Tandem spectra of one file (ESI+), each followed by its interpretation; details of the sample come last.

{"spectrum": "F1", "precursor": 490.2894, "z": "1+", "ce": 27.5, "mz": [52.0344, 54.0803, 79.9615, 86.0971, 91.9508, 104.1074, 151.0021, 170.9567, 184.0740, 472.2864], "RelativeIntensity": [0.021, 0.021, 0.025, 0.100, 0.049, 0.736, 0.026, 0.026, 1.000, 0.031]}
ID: Ion C24H45NO7P+, likely [M+H]+ of C24H44NO7P; structure open. Class: Glycerophospholipids. It comes off at 119 s.
Peak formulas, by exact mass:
184.0740 C5H15NO4P+
104.1074 C5H14NO+
86.0971 C5H12N+

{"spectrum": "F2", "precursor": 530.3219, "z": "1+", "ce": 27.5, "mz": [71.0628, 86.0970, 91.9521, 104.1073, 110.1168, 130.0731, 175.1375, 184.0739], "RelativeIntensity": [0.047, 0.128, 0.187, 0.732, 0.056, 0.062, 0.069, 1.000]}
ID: LPC 19:4, C27H48NO7P, [M+H]+; lysophosphatidylcholine by its class-specific fragments. The chain is known only by its carbons and double bonds. It comes off at 144 s.
Peak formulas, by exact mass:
184.0739 C5H15NO4P+
104.1073 C5H14NO+
86.0970 C5H12N+

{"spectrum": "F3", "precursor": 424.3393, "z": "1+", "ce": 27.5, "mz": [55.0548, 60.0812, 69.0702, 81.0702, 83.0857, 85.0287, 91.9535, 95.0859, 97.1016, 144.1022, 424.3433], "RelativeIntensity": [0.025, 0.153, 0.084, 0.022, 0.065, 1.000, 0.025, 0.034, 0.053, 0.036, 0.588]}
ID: The ion is C25H46NO4+. It comes off at 153 s.
Peak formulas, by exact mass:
424.3433 precursor
97.1016 C7H13+
85.0287 C4H5O2+
83.0857 C6H11+
69.0702 C5H9+
60.0812 C3H10N+

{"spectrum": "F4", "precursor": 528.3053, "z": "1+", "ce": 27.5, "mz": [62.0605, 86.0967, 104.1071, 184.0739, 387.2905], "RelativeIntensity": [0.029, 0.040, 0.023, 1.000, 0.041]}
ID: [M+H]+ of LPC 19:5, C27H46NO7P (rule-based lipid annotation). It comes off at 184 s.
Peak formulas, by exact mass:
387.2905 C25H39O3+
184.0739 C5H15NO4P+
86.0967 C5H12N+

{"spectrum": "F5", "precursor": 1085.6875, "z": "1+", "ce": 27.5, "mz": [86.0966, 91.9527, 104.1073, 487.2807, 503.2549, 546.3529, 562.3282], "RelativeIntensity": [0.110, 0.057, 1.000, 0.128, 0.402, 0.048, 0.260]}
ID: The ion is C52H108KN2O14P2+. This ion alone may not settle the call. It comes off at 241 s.
Peak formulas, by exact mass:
104.1073 C5H14NO+
86.0966 C5H12N+

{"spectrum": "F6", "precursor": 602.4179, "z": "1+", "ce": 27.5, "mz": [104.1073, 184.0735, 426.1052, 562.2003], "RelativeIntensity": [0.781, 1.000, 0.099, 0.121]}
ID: The ion is C32H61NO7P+. Class: Glycerophospholipids. It comes off at 267 s.
Peak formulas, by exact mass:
184.0735 C5H15NO4P+
104.1073 C5H14NO+

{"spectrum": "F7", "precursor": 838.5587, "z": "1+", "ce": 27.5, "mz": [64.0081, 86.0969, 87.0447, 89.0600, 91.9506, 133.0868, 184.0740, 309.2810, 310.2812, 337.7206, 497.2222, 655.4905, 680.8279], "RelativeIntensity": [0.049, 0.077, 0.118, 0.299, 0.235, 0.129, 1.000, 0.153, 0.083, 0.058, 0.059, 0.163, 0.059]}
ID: The ion is C46H81NO10P+. Class: Glycerophospholipids. It comes off at 288 s.
Peak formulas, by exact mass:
309.2810 C20H37O2+
184.0740 C5H15NO4P+
87.0447 C4H7O2+
86.0969 C5H12N+

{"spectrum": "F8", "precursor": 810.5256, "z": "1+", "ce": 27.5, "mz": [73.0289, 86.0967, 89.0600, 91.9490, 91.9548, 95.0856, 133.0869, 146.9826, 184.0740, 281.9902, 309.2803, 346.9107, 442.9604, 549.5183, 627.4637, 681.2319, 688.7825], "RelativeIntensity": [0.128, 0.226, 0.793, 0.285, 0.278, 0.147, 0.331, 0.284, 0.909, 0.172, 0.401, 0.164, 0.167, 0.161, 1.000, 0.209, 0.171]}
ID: The ion is C42H78NNaO10P+. Class: Glycerophospholipids. This ion alone may not settle the call. It comes off at 290 s.
Peak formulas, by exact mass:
309.2803 C20H37O2+
146.9826 C2H5NaO4P+
95.0856 C7H11+
86.0967 C5H12N+
73.0289 C3H5O2+

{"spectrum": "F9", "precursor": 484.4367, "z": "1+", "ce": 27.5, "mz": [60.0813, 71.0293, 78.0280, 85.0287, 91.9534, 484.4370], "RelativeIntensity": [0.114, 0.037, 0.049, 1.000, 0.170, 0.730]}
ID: The ion is C29H58NO4+. Class: Fatty Acyls. It comes off at 331 s.
Peak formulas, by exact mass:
484.4370 precursor
85.0287 C4H5O2+
60.0813 C3H10N+

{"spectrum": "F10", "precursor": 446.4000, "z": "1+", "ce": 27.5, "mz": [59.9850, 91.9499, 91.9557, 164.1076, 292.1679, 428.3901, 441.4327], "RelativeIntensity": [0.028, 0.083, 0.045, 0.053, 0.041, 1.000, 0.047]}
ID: The ion is C29H52NO2+. It comes off at 382 s.
Peak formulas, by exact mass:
428.3901 C29H50NO+ (H2O lost)
164.1076 C10H14NO+

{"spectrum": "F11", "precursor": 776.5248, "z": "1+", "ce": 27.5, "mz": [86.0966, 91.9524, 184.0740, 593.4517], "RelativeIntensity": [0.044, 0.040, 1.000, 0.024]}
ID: Level 3: PC 36:7 | C44H74NO8P | [M+H]+. It comes off at 399 s.
Peak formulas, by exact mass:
184.0740 C5H15NO4P+
86.0966 C5H12N+

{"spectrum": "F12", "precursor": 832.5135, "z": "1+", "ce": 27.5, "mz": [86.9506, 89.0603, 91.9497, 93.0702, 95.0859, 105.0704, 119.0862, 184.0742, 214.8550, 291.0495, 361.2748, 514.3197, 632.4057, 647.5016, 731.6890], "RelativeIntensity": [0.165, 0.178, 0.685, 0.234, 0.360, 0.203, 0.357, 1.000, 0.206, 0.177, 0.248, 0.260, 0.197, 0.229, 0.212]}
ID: Ion C46H75NO10P+, likely [M+H]+ of C46H74NO10P; structure open. Class: Glycerophospholipids. It comes off at 409 s.
Peak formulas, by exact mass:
514.3197 C30H44NO6+
361.2748 C23H37O3+
184.0742 C5H15NO4P+
119.0862 C9H11+
105.0704 C8H9+
95.0859 C7H11+
93.0702 C7H9+

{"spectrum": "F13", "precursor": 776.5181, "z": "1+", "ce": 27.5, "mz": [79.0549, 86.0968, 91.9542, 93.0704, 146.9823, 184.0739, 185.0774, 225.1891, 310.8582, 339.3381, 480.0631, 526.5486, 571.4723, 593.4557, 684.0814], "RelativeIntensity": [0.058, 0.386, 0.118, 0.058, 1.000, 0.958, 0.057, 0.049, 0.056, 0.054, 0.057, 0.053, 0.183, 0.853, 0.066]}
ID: The ion is C42H76NNaO8P+. It comes off at 423 s.
Peak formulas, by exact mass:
146.9823 C2H5NaO4P+
93.0704 C7H9+
86.0968 C5H12N+
79.0549 C6H7+

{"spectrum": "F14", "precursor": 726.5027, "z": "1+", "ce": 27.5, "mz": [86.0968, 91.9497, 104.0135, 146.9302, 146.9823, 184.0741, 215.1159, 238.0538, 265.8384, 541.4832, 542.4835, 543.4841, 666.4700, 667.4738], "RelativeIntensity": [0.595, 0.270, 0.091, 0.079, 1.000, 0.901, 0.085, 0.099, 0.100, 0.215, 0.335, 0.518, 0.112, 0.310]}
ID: The ion is C38H74NNaO8P+. It comes off at 428 s.
Peak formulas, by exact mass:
541.4832 C33H65O5+
146.9823 C2H5NaO4P+
86.0968 C5H12N+

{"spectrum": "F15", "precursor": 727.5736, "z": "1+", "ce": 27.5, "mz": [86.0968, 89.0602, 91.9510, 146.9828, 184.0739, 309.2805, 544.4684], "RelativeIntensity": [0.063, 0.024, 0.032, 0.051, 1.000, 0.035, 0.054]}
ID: Ion C41H80N2O6P+, likely [M+H]+ of C41H79N2O6P; structure open. Class: Sphingolipids. It comes off at 437 s.
Peak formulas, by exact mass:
184.0739 C5H15NO4P+
86.0968 C5H12N+

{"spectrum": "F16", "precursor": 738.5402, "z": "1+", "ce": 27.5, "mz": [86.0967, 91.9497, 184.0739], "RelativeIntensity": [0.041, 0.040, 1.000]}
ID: Ion C42H77NO7P+, likely [M+H]+ of C42H76NO7P; structure open. Class: Glycerophospholipids. It comes off at 475 s.
Peak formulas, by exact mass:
184.0739 C5H15NO4P+
86.0967 C5H12N+

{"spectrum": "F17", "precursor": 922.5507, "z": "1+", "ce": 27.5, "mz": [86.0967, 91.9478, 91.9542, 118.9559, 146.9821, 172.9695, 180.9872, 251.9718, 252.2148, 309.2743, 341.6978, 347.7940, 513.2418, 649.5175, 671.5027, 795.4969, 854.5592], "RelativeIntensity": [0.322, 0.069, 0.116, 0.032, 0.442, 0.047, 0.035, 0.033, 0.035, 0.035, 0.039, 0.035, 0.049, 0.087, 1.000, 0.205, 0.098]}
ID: Not annotated. It comes off at 519 s.

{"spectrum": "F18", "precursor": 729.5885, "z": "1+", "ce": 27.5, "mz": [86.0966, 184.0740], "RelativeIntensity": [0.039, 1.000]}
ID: [M+H]+ of SM 36:2;O2, C41H81N2O6P. It comes off at 529 s.
Peak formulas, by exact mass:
184.0740 C5H15NO4P+

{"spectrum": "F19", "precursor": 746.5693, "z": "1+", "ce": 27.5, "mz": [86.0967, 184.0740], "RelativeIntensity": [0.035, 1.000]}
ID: Ion C41H81NO8P+, likely [M+H]+ of C41H80NO8P; structure open. It comes off at 577 s.
Peak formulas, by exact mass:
184.0740 C5H15NO4P+

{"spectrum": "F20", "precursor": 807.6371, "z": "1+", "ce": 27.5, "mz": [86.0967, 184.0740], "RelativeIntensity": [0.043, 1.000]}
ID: [M+H]+ of SM 42:5;O2, C47H87N2O6P. This ion alone may not settle the call. It comes off at 594 s.
Peak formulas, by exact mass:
184.0740 C5H15NO4P+
86.0967 C5H12N+

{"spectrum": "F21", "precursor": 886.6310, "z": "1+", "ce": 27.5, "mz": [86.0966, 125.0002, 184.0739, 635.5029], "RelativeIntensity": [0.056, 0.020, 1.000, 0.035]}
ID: PC 44:8, C52H88NO8P, [M+H]+; phosphatidylcholine by its class-specific fragments. It comes off at 605 s.
Peak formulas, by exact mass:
184.0739 C5H15NO4P+
86.0966 C5H12N+

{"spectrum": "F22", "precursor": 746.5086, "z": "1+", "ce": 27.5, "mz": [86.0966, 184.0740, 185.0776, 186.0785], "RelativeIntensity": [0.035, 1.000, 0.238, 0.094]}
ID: The ion is C41H74NNaO7P+. This ion alone may not settle the call. It comes off at 618 s.

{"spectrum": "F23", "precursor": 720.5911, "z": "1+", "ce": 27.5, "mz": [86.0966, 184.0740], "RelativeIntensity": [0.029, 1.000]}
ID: The ion is C40H83NO7P+. It comes off at 716 s.
Peak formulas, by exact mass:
184.0740 C5H15NO4P+

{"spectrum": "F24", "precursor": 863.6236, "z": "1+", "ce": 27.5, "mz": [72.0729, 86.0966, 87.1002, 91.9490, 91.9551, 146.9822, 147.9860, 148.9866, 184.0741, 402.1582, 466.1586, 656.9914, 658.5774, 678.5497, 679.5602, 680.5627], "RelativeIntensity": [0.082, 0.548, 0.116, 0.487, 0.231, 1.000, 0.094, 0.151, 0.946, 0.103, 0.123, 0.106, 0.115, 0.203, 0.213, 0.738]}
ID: The ion is C47H89N2NaO8P+. This ion alone may not settle the call. It comes off at 745 s.
Peak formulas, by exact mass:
146.9822 C2H5NaO4P+
86.0966 C5H12N+

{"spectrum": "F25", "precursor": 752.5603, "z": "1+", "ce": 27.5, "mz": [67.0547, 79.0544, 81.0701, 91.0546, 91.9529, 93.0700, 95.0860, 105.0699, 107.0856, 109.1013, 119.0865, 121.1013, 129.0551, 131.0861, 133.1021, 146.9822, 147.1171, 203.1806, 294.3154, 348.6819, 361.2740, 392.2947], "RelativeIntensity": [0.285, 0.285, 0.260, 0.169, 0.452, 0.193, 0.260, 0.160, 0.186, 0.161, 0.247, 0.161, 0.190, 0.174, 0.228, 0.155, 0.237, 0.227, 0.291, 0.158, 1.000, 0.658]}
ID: The ion is C43H79NO7P+. Class: Glycerophospholipids. It comes off at 763 s.
Peak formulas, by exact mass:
361.2740 C23H37O3+
294.3154 C20H40N+
203.1806 C15H23+
147.1171 C11H15+
133.1021 C10H13+
131.0861 C10H11+
129.0551 C6H9O3+
121.1013 C9H13+
119.0865 C9H11+
109.1013 C8H13+
107.0856 C8H11+
105.0699 C8H9+
95.0860 C7H11+
93.0700 C7H9+
91.0546 C7H7+
81.0701 C6H9+
79.0544 C6H7+
67.0547 C5H7+

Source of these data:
Organism: Mus musculus
Mass spectrometer: Thermo Q Exactive Orbitrap
This injection: material: blood plasma; medium: high-fat diet; treatment: vehicle; chromatography: Reversed phase; Thermo Acclaim C30 (150 x 2.1mm,3um); sample source: Plasma
Title: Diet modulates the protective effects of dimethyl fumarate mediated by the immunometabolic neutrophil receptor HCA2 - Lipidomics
